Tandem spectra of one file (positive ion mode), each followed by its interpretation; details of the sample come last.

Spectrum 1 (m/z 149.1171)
59.049:516[C3H7O+ loss of C4H10O2] 73.065:999[C4H9O+ loss of C3H8O2] 74.068:39 84.959:36 87.044:33 89.940:86 93.033:34 104.009:70 105.033:58 121.028:240 121.039:32 122.019:65 130.966:144 132.003:193
Ion C7H17O3+, likely [M+H]+ of C7H16O3; structure open. Likely class: Organooxygen compounds. (p = 0.98). tR 4.9 min.

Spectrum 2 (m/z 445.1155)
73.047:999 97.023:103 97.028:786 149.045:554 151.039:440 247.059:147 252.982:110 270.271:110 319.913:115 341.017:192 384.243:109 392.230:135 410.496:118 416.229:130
No confident match or formula. tR 4.8 min.

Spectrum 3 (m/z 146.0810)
81.070:32 82.065:109[C5H8N+ loss of CH2O2 + H2O] 86.060:167[C4H8NO+ loss of C2H4O2] 96.961:123 100.075:939[C5H10NO+ loss of CH2O2] 104.008:36 105.954:36 114.971:32 122.019:50 124.015:56 128.950:214 137.868:33 141.072:37 146.081:999[precursor]
Ion C6H12NO3+, likely [M+H]+ of C6H11NO3; structure open. Likely class: Carboxylic acids and derivatives. (p = 0.96). tR 4.9 min.
Candidates for C6H11NO3 [M+H]+, with the chance of each: CN1CC(O)CC1C(=O)O: 0.07; O=C(O)C1CCC(O)CN1: 0.06; none of these: 0.87

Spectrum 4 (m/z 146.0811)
82.065:162[C5H8N+ loss of CH2O2 + H2O] 86.060:179[C4H8NO+ loss of C2H4O2] 96.961:117 100.076:999[C5H10NO+ loss of CH2O2] 101.060:40[C5H9O2+ loss of CH3NO] 101.079:40 104.008:51 114.971:44 115.039:39 122.019:56 124.015:51 128.071:76[C6H10NO2+ loss of H2O] 128.951:193 146.081:954[precursor]
Ion C6H12NO3+, likely [M+H]+ of C6H11NO3; structure open. Likely class: Carboxylic acids and derivatives. (p = 0.96). tR 4.7 min.
Candidates for C6H11NO3 [M+H]+, with the chance of each: CN1CC(O)CC1C(=O)O: 0.07; O=C(O)C1CCC(O)CN1: 0.06; none of these: 0.87

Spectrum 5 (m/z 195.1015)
81.033:999[C5H5O+ loss of C6H10O2] 85.945:153 89.060:202 109.028:279[C6H5O2+ loss of C5H10O] 109.959:162 113.940:283 113.964:249 126.972:202 131.951:124 135.044:137[C8H7O2+ loss of C3H8O] 154.967:166 163.075:696[C10H11O2+ loss of CH4O] 177.091:199[C11H13O2+ loss of H2O] 177.163:208
Ion C11H15O3+, likely [M+H]+ of C11H14O3; structure open. (p = 0.91). tR 4.8 min.

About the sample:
Listed for the study as a whole: Aspergillaceae sp., Meruliaceae sp.
Mass spectrometer: Q Exactive Plus
This injection: extract: 50/50 methanol/water; material: unwetted wood shavings
Dataset: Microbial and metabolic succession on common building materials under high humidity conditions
Tags: metabolomics, built environment, wood
Accession: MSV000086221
